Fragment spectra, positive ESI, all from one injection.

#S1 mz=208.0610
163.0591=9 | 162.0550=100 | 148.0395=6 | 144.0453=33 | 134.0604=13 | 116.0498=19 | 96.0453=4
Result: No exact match. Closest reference: 2-oxo-1,2,3,4-tetrahydroquinoline-4-carboxylic acid, O=C1CC(C(=O)O)c2ccccc2N1 ([M+H]+ 192.0655), shifted by +15.9949 (+O). Ion C10H10NO4+, neutral C10H9NO4. Probably an extra oxygen (hydroxylated or oxidized form); the site is not known. The link is tentative. Retention 2.0 min.
Annotated peaks: 134.0604: C8H8NO+ (loss of C2H2O3); 144.0453: C9H6NO+ (loss of CH2O2 + H2O); 148.0395: C8H6NO2+ (loss of C2H4O2); 162.0550: C9H8NO2+ (loss of CH2O2)

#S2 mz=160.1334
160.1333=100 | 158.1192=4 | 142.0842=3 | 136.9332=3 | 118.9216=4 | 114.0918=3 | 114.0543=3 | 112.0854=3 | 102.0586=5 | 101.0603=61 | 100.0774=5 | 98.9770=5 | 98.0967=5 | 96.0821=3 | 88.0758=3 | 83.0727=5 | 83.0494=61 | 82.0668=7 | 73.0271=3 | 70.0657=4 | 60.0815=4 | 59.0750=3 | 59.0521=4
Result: Composition C8H18NO2+; not identified further. (p = 1.00). Retention 0.3 min.
Annotated peaks: 60.0815: C3H10N+; 70.0657: C4H8N+ (loss of C4H10O2); 83.0494: C5H7O+ (loss of C3H11NO); 88.0758: C4H10NO+ (loss of C4H8O); 98.0967: C6H12N+ (loss of C2H6O2); 101.0603: C5H9O2+ (loss of C3H9N); 114.0918: C6H12NO+ (loss of C2H6O); 160.1333: precursor

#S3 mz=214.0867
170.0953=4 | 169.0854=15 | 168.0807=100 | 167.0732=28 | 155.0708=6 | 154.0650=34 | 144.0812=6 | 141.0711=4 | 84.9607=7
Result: Composition C13H12NO2+; not identified further. (p = 1.00). Retention 2.3 min.
Annotated peaks: 144.0812: C10H10N+ (loss of C3H2O2); 154.0650: C11H8N+ (loss of C2H4O2); 167.0732: C12H9N+•; 168.0807: C12H10N+ (loss of CH2O2)

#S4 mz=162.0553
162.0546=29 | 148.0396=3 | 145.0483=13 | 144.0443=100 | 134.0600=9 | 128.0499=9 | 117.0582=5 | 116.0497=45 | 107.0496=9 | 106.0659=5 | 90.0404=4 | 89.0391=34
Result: Composition C9H8NO2+; not identified further. Possibly formed in the source. (p = 1.00). Retention 0.8 min.
Annotated peaks: 89.0391: C7H5+ (loss of C2H3NO2); 106.0659: C7H8N+ (loss of C2O2); 107.0496: C7H7O+ (loss of C2HNO); 116.0497: C8H6N+ (loss of CH2O2); 134.0600: C8H8NO+ (loss of CO); 144.0443: C9H6NO+ (loss of H2O); 162.0546: precursor

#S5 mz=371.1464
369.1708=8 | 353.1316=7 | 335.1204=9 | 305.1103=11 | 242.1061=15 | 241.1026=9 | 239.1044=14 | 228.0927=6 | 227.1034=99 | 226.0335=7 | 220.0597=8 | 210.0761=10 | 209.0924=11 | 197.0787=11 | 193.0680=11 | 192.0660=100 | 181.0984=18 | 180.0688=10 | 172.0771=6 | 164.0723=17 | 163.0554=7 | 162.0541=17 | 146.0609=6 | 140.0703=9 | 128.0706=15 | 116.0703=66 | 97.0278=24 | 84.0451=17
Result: Composition C16H23N2O8+; not identified further. Likely class: Carboxylic acids and derivatives. (p = 1.00). Retention 0.6 min.
Annotated peaks: 84.0451: C4H6NO+; 97.0278: C5H5O2+; 116.0703: C5H10NO2+; 128.0706: C6H10NO2+; 140.0703: C7H10NO2+; 146.0609: C9H8NO+; 180.0688: C12H8N2+•; 181.0984: C9H13N2O2+; 192.0660: C10H10NO3+; 209.0924: C10H13N2O3+; 210.0761: C10H12NO4+; 227.1034: C10H15N2O4+; 241.1026: C7H17N2O7+; 242.1061: C14H14N2O2+•; 305.1103: C12H19NO8+•

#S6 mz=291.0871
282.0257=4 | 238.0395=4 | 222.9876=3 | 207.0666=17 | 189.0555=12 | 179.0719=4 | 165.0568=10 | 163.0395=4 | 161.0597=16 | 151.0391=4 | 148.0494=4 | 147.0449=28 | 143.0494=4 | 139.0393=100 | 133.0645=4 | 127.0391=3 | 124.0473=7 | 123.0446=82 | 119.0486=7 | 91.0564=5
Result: Putatively epicatechin (C15H14O6, [M+H]+): C1c2c(O)cc(O)cc2OC(c2ccc(O)c(O)c2)C1O The isomer 3`,4,4`,5,7-Pentahydroxyflavan (Oc1cc(O)c2c(c1)OC(c1ccc(O)c(O)c1)CC2O) fits about as well. (Flavonoids). Retention 2.1 min.
Annotated peaks: 119.0486: C8H7O+; 123.0446: C7H7O2+; 127.0391: C6H7O3+; 133.0645: C9H9O+; 139.0393: C7H7O3+; 143.0494: C10H7O+; 147.0449: C9H7O2+; 151.0391: C8H7O3+; 161.0597: C10H9O2+; 163.0395: C9H7O3+; 189.0555: C11H9O3+; 207.0666: C11H11O4+ (loss of C4H4O2)

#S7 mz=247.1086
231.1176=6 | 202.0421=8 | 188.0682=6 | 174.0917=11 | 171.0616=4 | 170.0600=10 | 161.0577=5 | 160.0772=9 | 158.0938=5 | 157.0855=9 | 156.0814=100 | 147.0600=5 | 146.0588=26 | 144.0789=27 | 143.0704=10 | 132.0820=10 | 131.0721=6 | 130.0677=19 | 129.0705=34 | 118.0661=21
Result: Ion C13H15N2O3+, likely [M+H]+ of C13H14N2O3; structure open. (p = 0.97). Retention 1.7 min.
Ranked candidates for C13H14N2O3 [M+H]+: O=C(O)C1Cc2c([nH]c3ccccc23)C(CO)N1, p=0.38; 3-(2-acetyl-1H-indol-3-yl)-2-aminopropanoic acid, CC(=O)c1[nH]c2ccccc2c1CC(N)C(=O)O, p=0.04; 3-(3-acetylindol-3-yl)-2-aminopropanoic acid, CC(=O)C1(CC(N)C(=O)O)C=Nc2ccccc21, p=0.03; none of these, p=0.55
Annotated peaks: 118.0661: C8H8N+; 129.0705: C10H9+; 132.0820: C9H10N+; 143.0704: C7H11O3+; 156.0814: C11H10N+ (loss of C2H5NO3); 170.0600: C11H8NO+ (loss of C2H7NO2); 174.0917: C11H12NO+ (loss of C2H3NO2)

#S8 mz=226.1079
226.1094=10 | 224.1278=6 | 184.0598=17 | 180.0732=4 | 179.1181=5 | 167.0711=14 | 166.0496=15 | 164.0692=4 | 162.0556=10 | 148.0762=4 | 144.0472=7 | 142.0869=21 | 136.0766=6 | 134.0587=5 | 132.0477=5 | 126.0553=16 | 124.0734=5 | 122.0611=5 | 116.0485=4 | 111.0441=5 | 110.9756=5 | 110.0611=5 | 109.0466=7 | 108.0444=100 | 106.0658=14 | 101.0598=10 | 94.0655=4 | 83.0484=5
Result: Ion C11H16NO4+, likely [M+H]+ of C11H15NO4; structure open. (p = 0.93). Retention 0.4 min.
Annotated peaks: 83.0484: C5H7O+; 94.0655: C6H8N+; 101.0598: C5H9O2+; 106.0658: C7H8N+; 108.0444: C6H6NO+; 110.0611: C6H8NO+; 111.0441: C6H7O2+; 122.0611: C7H8NO+; 126.0553: C6H8NO2+; 136.0766: C8H10NO+ (loss of C3H6O3); 142.0869: C7H12NO2+ (loss of C4H4O2); 148.0762: C9H10NO+ (loss of C2H6O3); 162.0556: C9H8NO2+ (loss of C2H8O2); 166.0496: C8H8NO3+ (loss of C3H8O); 167.0711: C9H11O3+ (loss of C2H5NO); 184.0598: C8H10NO4+ (loss of C3H6); 226.1094: precursor

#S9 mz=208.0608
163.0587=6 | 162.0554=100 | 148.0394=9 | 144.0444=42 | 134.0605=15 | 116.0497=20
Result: Ion C10H10NO4+, likely [M+H]+ of C10H9NO4; structure open. Likely class: Indoles and derivatives. (p = 1.00). Retention 2.2 min.
Ranked candidates for C10H9NO4 [M+H]+: 2-(7-hydroxy-2-oxo-1,3-dihydroindol-3-yl)acetic acid, O=C(O)CC1C(=O)Nc2c(O)cccc21, p=0.14; 2-(6-hydroxy-2-oxo-1,3-dihydroindol-3-yl)acetic acid, O=C(O)CC1C(=O)Nc2cc(O)ccc21, p=0.05; 2-(5-hydroxy-2-oxo-1,3-dihydroindol-3-yl)acetic acid, O=C(O)CC1C(=O)Nc2ccc(O)cc21 (in silico), p=0.03; none of these, p=0.78
Annotated peaks: 116.0497: C8H6N+ (loss of C2H4O4); 134.0605: C8H8NO+ (loss of C2H2O3); 144.0444: C9H6NO+ (loss of CH2O2 + H2O); 148.0394: C8H6NO2+ (loss of C2H4O2); 162.0554: C9H8NO2+ (loss of CH2O2)

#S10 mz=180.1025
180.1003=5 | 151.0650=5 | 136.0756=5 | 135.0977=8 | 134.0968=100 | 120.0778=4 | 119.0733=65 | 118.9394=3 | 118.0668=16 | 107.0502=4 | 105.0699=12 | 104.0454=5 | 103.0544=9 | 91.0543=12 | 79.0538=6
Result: Ion C10H14NO2+, likely [M+H]+ of C10H13NO2; structure open. (p = 0.99). Retention 0.6 min.
Ranked candidates for C10H13NO2 [M+H]+: N-Methylphenylalanine, CNC(Cc1ccccc1)C(=O)O, p=0.46; none of these, p=0.54
Annotated peaks: 79.0538: C6H7+; 91.0543: C7H7+ (loss of C3H7NO2); 103.0544: C8H7+ (loss of C2H7NO2); 105.0699: C8H9+ (loss of C2H5NO2); 119.0733: C8H9N+•; 134.0968: C9H12N+ (loss of CH2O2); 136.0756: C8H10NO+ (loss of C2H4O); 180.1003: precursor

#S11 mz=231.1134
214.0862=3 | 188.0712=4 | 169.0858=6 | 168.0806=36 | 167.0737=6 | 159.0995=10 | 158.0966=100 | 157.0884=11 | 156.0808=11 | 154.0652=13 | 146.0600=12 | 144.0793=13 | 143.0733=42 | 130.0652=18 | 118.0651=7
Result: Level 2: Tetrahydroharman-3-carboxylic acid | C13H14N2O2 | [M+H]+ | CC1NC(C(=O)O)Cc2c1[nH]c1ccccc21 Isomers are not excluded. (Alkaloids and derivatives > Harmala alkaloids). Retention 2.2 min.
Annotated peaks: 118.0651: C8H8N+; 130.0652: C9H8N+ indolylmethyl (quinolinium); 143.0733: C10H9N+•; 146.0600: C9H8NO+ (loss of C4H7NO); 154.0652: C11H8N+ (loss of C2H7NO2); 156.0808: C11H10N+ (loss of C2H5NO2); 157.0884: C11H11N+•; 158.0966: C11H12N+ (loss of C2H3NO2); 168.0806: C12H10N+ (loss of CH5NO2); 188.0712: C11H10NO2+ (loss of C2H5N); 214.0862: C13H12NO2+ (loss of NH3)

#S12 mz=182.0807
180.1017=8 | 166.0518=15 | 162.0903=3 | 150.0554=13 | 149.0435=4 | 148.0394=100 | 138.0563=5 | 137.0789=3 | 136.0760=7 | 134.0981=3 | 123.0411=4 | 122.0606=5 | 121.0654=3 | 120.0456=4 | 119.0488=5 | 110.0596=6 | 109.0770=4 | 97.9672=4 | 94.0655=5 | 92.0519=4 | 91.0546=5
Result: [M+H]+ of C9H11NO3: Tyrosine, NC(Cc1ccc(O)cc1)C(=O)O. (p = 0.90). Retention 0.4 min.
Ranked candidates for C9H11NO3 [M+H]+: Tyrosine, NC(Cc1ccc(O)cc1)C(=O)O, p=0.90; none of these, p=0.10
Annotated peaks: 91.0546: C7H7+ benzyl/tropylium; 94.0655: C6H8N+ (loss of C3H4O3); 110.0596: C6H8NO+ (loss of C3H4O2); 119.0488: C8H7O+ (loss of CH5NO2); 122.0606: C7H8NO+ (loss of C2H4O2); 136.0760: C8H10NO+ tyrosine immonium; 148.0394: C8H6NO2+ (loss of CH6O); 150.0554: C8H8NO2+ (loss of CH4O)

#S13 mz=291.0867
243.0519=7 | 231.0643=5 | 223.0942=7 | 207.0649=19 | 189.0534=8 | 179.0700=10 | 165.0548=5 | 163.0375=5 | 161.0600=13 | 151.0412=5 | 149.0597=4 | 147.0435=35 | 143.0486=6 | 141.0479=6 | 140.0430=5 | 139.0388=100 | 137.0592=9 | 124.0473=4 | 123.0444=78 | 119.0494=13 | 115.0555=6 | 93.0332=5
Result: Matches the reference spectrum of epicatechin. Formula C15H14O6, ion [M+H]+, structure Oc1cc(O)c2c(c1)OC(c1ccc(O)c(O)c1)C(O)C2. The isomer 3`,4,4`,5,7-Pentahydroxyflavan (Oc1cc(O)c2c(c1)OC(c1ccc(O)c(O)c1)CC2O) fits about as well. (Flavonoids). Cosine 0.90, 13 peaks. Retention 2.0 min.
Annotated peaks: 119.0494: C8H7O+; 123.0444: C7H7O2+; 139.0388: C7H7O3+; 143.0486: C10H7O+; 147.0435: C9H7O2+; 161.0600: C10H9O2+; 165.0548: C9H9O3+; 179.0700: C10H11O3+; 207.0649: C11H11O4+ (loss of C4H4O2)

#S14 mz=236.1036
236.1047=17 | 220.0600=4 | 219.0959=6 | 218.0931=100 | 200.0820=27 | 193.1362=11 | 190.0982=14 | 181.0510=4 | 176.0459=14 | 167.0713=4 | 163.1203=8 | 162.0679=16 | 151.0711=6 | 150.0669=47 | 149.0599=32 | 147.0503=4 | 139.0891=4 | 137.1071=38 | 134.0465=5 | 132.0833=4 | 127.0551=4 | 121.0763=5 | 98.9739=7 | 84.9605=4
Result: Ion C11H14N3O3+, likely [M+H]+ of C11H13N3O3; structure open. Likely class: Carboxylic acids and derivatives. (p = 0.97). Retention 1.2 min.
Ranked candidates for C11H13N3O3 [M+H]+: O=C(O)CCCNc1nc2ccc(O)cc2[nH]1 (in silico), p=0.18; none of these, p=0.82
Annotated peaks: 121.0763: C7H9N2+; 127.0551: C10H7+; 137.1071: C8H13N2+ (loss of C3HNO3); 149.0599: C9H9O2+ (loss of C2H5N3O); 150.0669: C7H8N3O+ (loss of C4H6O2); 162.0679: C10H10O2+•; 176.0459: C8H6N3O2+ (loss of C3H8O); 190.0982: C10H12N3O+ (loss of CH2O2); 200.0820: C11H10N3O+ (loss of 2 H2O); 218.0931: C11H12N3O2+ (loss of H2O); 236.1047: precursor

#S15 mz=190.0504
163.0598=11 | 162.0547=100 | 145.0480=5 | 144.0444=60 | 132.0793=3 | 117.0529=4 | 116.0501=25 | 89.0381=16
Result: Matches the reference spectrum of Kynurenic acid. Formula C10H7NO3, ion [M+H]+, structure O=C(O)c1cc(O)c2ccccc2n1. The spectrum does not separate it from 1-oxo-1,2-dihydroisoquinoline-3-carboxylic acid (O=C(O)c1cc2ccccc2c(=O)[nH]1). (Organoheterocyclic compounds > Quinolines and derivatives). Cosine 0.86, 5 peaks. Retention 1.6 min.
Annotated peaks: 89.0381: C7H5+; 116.0501: C8H6N+ (loss of C2H2O3); 144.0444: C9H6NO+ (loss of CH2O2); 162.0547: C9H8NO2+ (loss of CO)

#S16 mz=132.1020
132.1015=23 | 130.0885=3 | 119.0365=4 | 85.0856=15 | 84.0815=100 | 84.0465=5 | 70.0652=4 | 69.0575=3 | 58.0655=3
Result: Ion C6H14NO2+, likely [M+H]+ of C6H13NO2; structure open. (p = 0.96). Retention 0.3 min.
Ranked candidates for C6H13NO2 [M+H]+: 4-(2-Hydroxyethyl)morpholine, OCCN1CCOCC1, p=0.12; none of these, p=0.88
Annotated peaks: 84.0815: C5H10N+ (loss of CH4O2); 132.1015: precursor

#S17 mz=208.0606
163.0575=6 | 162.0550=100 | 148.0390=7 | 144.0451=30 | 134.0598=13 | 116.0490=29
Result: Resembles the [M+H]+ spectrum of 2-oxo-1,2,3,4-tetrahydroquinoline-4-carboxylic acid (O=C1CC(C(=O)O)c2ccccc2N1, m/z 192.0655); the precursor differs by +O. Formula C10H9NO4, [M+H]+. Most simply an extra oxygen (hydroxylated or oxidized form), position undetermined. The formula is firmer than the structure. Retention 2.2 min.
Annotated peaks: 134.0598: C8H8NO+ (loss of C2H2O3); 144.0451: C9H6NO+ (loss of CH2O2 + H2O); 148.0390: C8H6NO2+ (loss of C2H4O2); 162.0550: C9H8NO2+ (loss of CH2O2)

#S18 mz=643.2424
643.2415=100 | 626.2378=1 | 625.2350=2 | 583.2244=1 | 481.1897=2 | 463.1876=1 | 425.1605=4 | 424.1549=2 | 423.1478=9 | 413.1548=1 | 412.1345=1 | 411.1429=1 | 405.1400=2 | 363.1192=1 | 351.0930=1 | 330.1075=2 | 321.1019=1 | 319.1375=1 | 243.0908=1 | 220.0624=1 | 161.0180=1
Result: C30H34F3N8O3S+ fits the precursor and fragments; [M+H]+ of C30H33F3N8O3S. Structure not assigned. Retention 0.5 min.
Annotated peaks: 583.2244: C28H30F3N8OS+ (loss of C2H4O2); 625.2350: C30H32F3N8O2S+ (loss of H2O); 643.2415: precursor

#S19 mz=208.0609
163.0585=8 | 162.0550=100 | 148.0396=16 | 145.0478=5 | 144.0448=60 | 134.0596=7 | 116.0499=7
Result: Ion C10H10NO4+, likely [M+H]+ of C10H9NO4; structure open. Likely class: Indoles and derivatives. (p = 1.00). Retention 0.8 min.
Ranked candidates for C10H9NO4 [M+H]+: 2-(7-hydroxy-2-oxo-1,3-dihydroindol-3-yl)acetic acid, O=C(O)CC1C(=O)Nc2c(O)cccc21, p=0.14; 2-(6-hydroxy-2-oxo-1,3-dihydroindol-3-yl)acetic acid, O=C(O)CC1C(=O)Nc2cc(O)ccc21, p=0.05; 2-(5-hydroxy-2-oxo-1,3-dihydroindol-3-yl)acetic acid, O=C(O)CC1C(=O)Nc2ccc(O)cc21 (in silico), p=0.03; none of these, p=0.78
Annotated peaks: 116.0499: C8H6N+ (loss of C2H4O4); 134.0596: C8H8NO+ (loss of C2H2O3); 144.0448: C9H6NO+ (loss of CH2O2 + H2O); 148.0396: C8H6NO2+ (loss of C2H4O2); 162.0550: C9H8NO2+ (loss of CH2O2)

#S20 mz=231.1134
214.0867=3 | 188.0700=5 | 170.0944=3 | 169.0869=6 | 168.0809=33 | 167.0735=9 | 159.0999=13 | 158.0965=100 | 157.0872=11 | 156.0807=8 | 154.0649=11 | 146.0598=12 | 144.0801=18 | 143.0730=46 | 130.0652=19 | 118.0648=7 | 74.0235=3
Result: Neutral formula C13H14N2O2 ([M+H]+); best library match Tetrahydroharman-3-carboxylic acid, SMILES c12ccccc1[nH]c1c2CC(C(=O)O)NC1C. Belongs to Alkaloids and derivatives > Harmala alkaloids. Retention 2.2 min.
Annotated peaks: 74.0235: C2H4NO2+; 118.0648: C8H8N+; 130.0652: C9H8N+ indolylmethyl (quinolinium); 143.0730: C10H9N+•; 144.0801: C10H10N+ (loss of C3H5NO2); 146.0598: C9H8NO+ (loss of C4H7NO); 154.0649: C11H8N+ (loss of C2H7NO2); 156.0807: C11H10N+ (loss of C2H5NO2); 158.0965: C11H12N+ (loss of C2H3NO2); 168.0809: C12H10N+ (loss of CH5NO2); 188.0700: C11H10NO2+ (loss of C2H5N); 214.0867: C13H12NO2+ (loss of NH3)

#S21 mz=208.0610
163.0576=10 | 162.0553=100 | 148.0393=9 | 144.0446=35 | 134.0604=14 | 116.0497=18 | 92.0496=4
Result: Ion C10H10NO4+, likely [M+H]+ of C10H9NO4; structure open. Likely class: Indoles and derivatives. (p = 1.00). Retention 2.1 min.
Ranked candidates for C10H9NO4 [M+H]+: 2-(7-hydroxy-2-oxo-1,3-dihydroindol-3-yl)acetic acid, O=C(O)CC1C(=O)Nc2c(O)cccc21, p=0.14; 2-(6-hydroxy-2-oxo-1,3-dihydroindol-3-yl)acetic acid, O=C(O)CC1C(=O)Nc2cc(O)ccc21, p=0.05; 2-(5-hydroxy-2-oxo-1,3-dihydroindol-3-yl)acetic acid, O=C(O)CC1C(=O)Nc2ccc(O)cc21 (in silico), p=0.03; none of these, p=0.78
Annotated peaks: 116.0497: C8H6N+ (loss of C2H4O4); 134.0604: C8H8NO+ (loss of C2H2O3); 144.0446: C9H6NO+ (loss of CH2O2 + H2O); 148.0393: C8H6NO2+ (loss of C2H4O2); 162.0553: C9H8NO2+ (loss of CH2O2)

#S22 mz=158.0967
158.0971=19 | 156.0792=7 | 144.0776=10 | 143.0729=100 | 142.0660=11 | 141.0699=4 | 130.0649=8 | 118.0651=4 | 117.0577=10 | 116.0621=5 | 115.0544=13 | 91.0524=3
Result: Composition C11H12N+; not identified further. Possibly formed in the source. (p = 1.00). Retention 2.3 min.
Annotated peaks: 115.0544: C9H7+ (loss of C2H5N); 130.0649: C9H8N+ (loss of C2H4); 142.0660: C10H8N+ (loss of CH4); 143.0729: C10H9N+•; 158.0971: precursor

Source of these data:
Organism or sample type: Homo sapiens
MS platform: maXis
Preparation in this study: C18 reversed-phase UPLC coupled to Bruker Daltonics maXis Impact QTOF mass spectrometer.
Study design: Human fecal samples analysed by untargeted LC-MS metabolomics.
Method: C18 reversed-phase UPLC, Bruker maXis Impact QTOF
Material: feces
Data set: ONR - Human- QTOF
